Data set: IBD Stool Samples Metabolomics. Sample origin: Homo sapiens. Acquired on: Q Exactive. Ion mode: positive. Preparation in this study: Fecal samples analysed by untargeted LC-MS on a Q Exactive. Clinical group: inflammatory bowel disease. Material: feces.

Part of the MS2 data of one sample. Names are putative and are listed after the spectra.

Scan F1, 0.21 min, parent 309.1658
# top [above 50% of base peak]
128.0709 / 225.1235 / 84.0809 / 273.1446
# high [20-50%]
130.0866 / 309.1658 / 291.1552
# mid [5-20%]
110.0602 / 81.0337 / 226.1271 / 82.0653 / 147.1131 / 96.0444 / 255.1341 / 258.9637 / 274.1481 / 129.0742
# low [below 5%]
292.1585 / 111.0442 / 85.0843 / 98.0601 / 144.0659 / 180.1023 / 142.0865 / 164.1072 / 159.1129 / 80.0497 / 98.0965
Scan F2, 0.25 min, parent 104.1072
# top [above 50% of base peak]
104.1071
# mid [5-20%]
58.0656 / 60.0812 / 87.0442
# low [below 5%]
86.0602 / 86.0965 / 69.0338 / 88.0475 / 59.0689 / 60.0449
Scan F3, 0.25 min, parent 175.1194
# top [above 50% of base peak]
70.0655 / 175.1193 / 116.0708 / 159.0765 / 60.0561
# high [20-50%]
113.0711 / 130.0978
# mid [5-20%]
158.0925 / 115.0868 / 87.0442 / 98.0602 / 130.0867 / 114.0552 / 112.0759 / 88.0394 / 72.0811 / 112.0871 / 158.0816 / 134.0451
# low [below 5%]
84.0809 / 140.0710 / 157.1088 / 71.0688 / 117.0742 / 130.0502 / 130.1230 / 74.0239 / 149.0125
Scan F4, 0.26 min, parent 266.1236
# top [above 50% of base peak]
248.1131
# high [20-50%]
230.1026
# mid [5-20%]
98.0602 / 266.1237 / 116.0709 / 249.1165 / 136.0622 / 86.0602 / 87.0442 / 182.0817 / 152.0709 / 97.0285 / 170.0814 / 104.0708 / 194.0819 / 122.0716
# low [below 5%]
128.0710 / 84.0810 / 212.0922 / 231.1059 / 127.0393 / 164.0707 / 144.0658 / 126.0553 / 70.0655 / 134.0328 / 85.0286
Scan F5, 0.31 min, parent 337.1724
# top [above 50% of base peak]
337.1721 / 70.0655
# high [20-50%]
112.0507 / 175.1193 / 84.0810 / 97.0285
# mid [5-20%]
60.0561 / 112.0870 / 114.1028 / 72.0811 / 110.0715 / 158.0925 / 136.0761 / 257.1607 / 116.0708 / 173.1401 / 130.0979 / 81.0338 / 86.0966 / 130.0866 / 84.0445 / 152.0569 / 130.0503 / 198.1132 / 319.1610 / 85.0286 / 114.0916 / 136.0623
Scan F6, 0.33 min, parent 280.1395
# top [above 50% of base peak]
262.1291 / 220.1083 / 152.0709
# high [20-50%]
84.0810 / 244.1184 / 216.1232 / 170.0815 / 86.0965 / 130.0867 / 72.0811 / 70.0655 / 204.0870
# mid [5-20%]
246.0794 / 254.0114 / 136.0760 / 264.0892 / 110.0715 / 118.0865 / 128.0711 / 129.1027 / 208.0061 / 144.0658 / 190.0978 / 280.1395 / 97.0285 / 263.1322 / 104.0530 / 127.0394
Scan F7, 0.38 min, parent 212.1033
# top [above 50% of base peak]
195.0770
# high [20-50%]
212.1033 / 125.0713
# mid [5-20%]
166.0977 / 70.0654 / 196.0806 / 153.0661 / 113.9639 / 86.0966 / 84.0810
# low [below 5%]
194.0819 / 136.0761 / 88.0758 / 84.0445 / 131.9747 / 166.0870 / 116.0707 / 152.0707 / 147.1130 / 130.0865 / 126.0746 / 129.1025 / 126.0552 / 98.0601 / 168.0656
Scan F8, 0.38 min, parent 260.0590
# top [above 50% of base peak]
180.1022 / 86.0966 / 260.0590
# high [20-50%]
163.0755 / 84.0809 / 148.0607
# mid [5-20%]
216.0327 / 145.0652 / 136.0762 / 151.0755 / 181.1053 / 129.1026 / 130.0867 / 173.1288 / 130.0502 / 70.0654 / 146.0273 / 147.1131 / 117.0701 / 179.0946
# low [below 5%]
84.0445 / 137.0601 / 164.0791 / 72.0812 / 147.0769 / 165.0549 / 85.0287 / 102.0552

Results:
F1 (309.1658): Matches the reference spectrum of fructosyl-lysine. Formula C12H24N2O7, ion [M+H]+, structure NC(CCCCNCC(=O)C(O)C(O)C(O)CO)C(=O)O. Class: Organic acids and derivatives / Carboxylic acids and derivatives.
Peak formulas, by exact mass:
  80.0497: C5H6N+
  81.0337: C5H5O+
  82.0653: C5H8N+
  84.0809: C5H10N+
  96.0444: C5H6NO+
  98.0601: C5H8NO+
  98.0965: C6H12N+
  110.0602: C6H8NO+
  111.0442: C6H7O2+
  128.0709: C6H10NO2+
  130.0866: C6H12NO2+
  144.0659: C6H10NO3+
  147.1131: C6H15N2O2+
  159.1129: C7H15N2O2+
  164.1072: C10H14NO+
  180.1023: C10H14NO2+
  225.1235: C11H17N2O3+ (loss of CH8O4)
  255.1341: C12H19N2O4+ (loss of 3 H2O)
  273.1446: C12H21N2O5+ (loss of 2 H2O)
  291.1552: C12H23N2O6+ (loss of H2O)
  309.1658: C12H25N2O7+ (precursor)
F2 (104.1072): C5H14NO, seen as [M]+; assigned to Choline, C[N+](C)(C)CCO. Likely class: Organonitrogen compounds. Estimated probability 0.96.
Structure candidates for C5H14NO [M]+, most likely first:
  Choline, C[N+](C)(C)CCO, p=0.96
  not listed, p=0.04
Peak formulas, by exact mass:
  58.0656: C3H8N+ dimethyliminium
  60.0812: C3H10N+ protonated trimethylamine
  86.0965: C5H12N+ (loss of H2O)
  104.1071: C5H14NO+ (precursor)
F3 (175.1194): The ion is C6H15N4O2+. Likely class: Carboxylic acids and derivatives. Possibly formed in the source. Estimated probability 1.00.
Peak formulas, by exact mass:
  70.0655: C4H8N+
  72.0811: C4H10N+
  84.0809: C5H10N+ (loss of CH5N3O2)
  87.0442: C4H7O2+ (loss of C2H8N4)
  88.0394: C3H6NO2+ (loss of C3H9N3)
  98.0602: C5H8NO+ (loss of CH7N3O)
  112.0871: C5H10N3+ (loss of CH5NO2)
  113.0711: C5H9N2O+ (loss of CH6N2O)
  114.0552: C5H8NO2+ (loss of CH7N3)
  115.0868: C5H11N2O+ (loss of CH4N2O)
  116.0708: C5H10NO2+ (loss of CH5N3)
  130.0978: C5H12N3O+ (loss of CH3NO)
  157.1088: C6H13N4O+ (loss of H2O)
  158.0925: C6H12N3O2+ (loss of NH3)
  175.1193: C6H15N4O2+ (precursor)
F4 (266.1236): Level 3: related to the [M+H]+ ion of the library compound, CC(NC(C=O)C(O)C(O)C(O)CO)C(O)O, with +C (+12.0000 Da). So [M+H]+ of C10H19NO7. Treat the relationship as a lead only.
Peak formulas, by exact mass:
  85.0286: C4H5O2+
  86.0602: C4H8NO+
  97.0285: C5H5O2+
  98.0602: C5H8NO+
  104.0708: C4H10NO2+
  116.0709: C5H10NO2+
  127.0393: C6H7O3+
  128.0710: C6H10NO2+
  144.0658: C6H10NO3+
  152.0709: C8H10NO2+
  164.0707: C9H10NO2+
  170.0814: C8H12NO3+ (loss of C2H8O4)
  182.0817: C9H12NO3+ (loss of CH8O4)
  194.0819: C10H12NO3+ (loss of H8O4)
  212.0922: C10H14NO4+ (loss of 3 H2O)
  230.1026: C10H16NO5+ (loss of 2 H2O)
  248.1131: C10H18NO6+ (loss of H2O)
  266.1237: C10H20NO7+ (precursor)
F5 (337.1724): Best ion formula, uncertain: C12H25N4O7+. Likely class: Carboxylic acids and derivatives. Estimated probability 0.76.
Structure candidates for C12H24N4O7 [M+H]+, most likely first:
  NC(N)=NCCCC(NCC(=O)C(O)C(O)C(O)CO)C(=O)O, p=0.07
  N2-Fructopyranosylarginine, N=C(N)NCCCC(NCC1(O)OCC(O)C(O)C1O)C(=O)O, p=0.07
  NC(N)=NCCCC(N)C(=O)OCC1OC(O)C(O)C(O)C1O, p=0.03
  not listed, p=0.83
Peak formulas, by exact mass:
  70.0655: C4H8N+
  72.0811: C4H10N+
  81.0338: C5H5O+
  84.0445: C4H6NO+
  84.0810: C5H10N+
  85.0286: C4H5O2+
  86.0966: C5H12N+
  97.0285: C5H5O2+
  110.0715: C5H8N3+
  112.0507: C4H6N3O+
  112.0870: C5H10N3+
  114.0916: C6H12NO+
  114.1028: C5H12N3+
  116.0708: C5H10NO2+
  130.0503: C5H8NO3+
  130.0866: C6H12NO2+
  130.0979: C5H12N3O+
  136.0761: C8H10NO+
  158.0925: C6H12N3O2+
  173.1401: C7H17N4O+
  175.1193: C6H15N4O2+
  198.1132: C10H16NO3+
  257.1607: C11H21N4O3+ (loss of CH4O4)
  319.1610: C12H23N4O6+ (loss of H2O)
  337.1721: C12H25N4O7+ (precursor)
F6 (280.1395): Likely formula C11H21NO7 ([M+H]+, ion C11H22NO7+). Estimated probability 0.95.
Structure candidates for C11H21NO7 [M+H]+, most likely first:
  CC(C)C(NCC(=O)C(O)C(O)C(O)CO)C(=O)O, p=0.20
  CC(C)C(NC(C=O)C(O)C(O)C(O)CO)C(=O)O, p=0.18
  N-(1-Deoxy-1-fructosyl)valine, CC(C)C(NCC1(O)OC(CO)C(O)C1O)C(=O)O, p=0.13
  N-(1-deoxy-fructopyranos-1-yl)-valine betaine, CC(C)C(NCC1(O)OCC(O)C(O)C1O)C(=O)O, p=0.12
  CC(C)C(N)C(=O)OCC1(O)OC(CO)C(O)C1O, p=0.04
  not listed, p=0.33
Peak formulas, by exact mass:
  70.0655: C4H8N+
  72.0811: C4H10N+
  84.0810: C5H10N+
  86.0965: C5H12N+
  97.0285: C5H5O2+
  118.0865: C5H12NO2+
  127.0394: C6H7O3+
  128.0711: C6H10NO2+
  130.0867: C6H12NO2+
  136.0760: C8H10NO+
  144.0658: C6H10NO3+
  152.0709: C8H10NO2+
  170.0815: C8H12NO3+
  204.0870: C8H14NO5+ (loss of C3H8O2)
  216.1232: C10H18NO4+ (loss of CH2O2 + H2O)
  244.1184: C11H18NO5+ (loss of 2 H2O)
  262.1291: C11H20NO6+ (loss of H2O)
  280.1395: C11H22NO7+ (precursor)
F7 (212.1033): The ion is C9H14N3O3+. Estimated probability 1.00.
Peak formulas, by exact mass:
  70.0654: C4H8N+
  84.0810: C5H10N+
  86.0966: C5H12N+
  88.0758: C4H10NO+
  125.0713: C6H9N2O+ (loss of C3H5NO2)
  136.0761: C8H10NO+ (loss of CH4N2O2)
  153.0661: C7H9N2O2+ (loss of C2H5NO)
  166.0977: C8H12N3O+ (loss of CH2O2)
  195.0770: C9H11N2O3+ (loss of NH3)
  212.1033: C9H14N3O3+ (precursor)
F8 (260.0590): Likely formula C10H13NO5S ([M+H]+, ion C10H14NO5S+). Estimated probability 0.91.
Peak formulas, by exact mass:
  70.0654: C4H8N+
  84.0445: C4H6NO+
  84.0809: C5H10N+
  117.0701: C9H9+
  130.0502: C5H8NO3+
  130.0867: C6H12NO2+
  136.0762: C8H10NO+
  137.0601: C8H9O2+
  146.0273: C5H8NO2S+
  148.0607: C5H10NO4+
  151.0755: C9H11O2+
  163.0755: C10H11O2+ (loss of H3NO3S)
  180.1022: C10H14NO2+ (loss of SO3)
  216.0327: C8H10NO4S+ (loss of C2H4O)
  260.0590: C10H14NO5S+ (precursor)
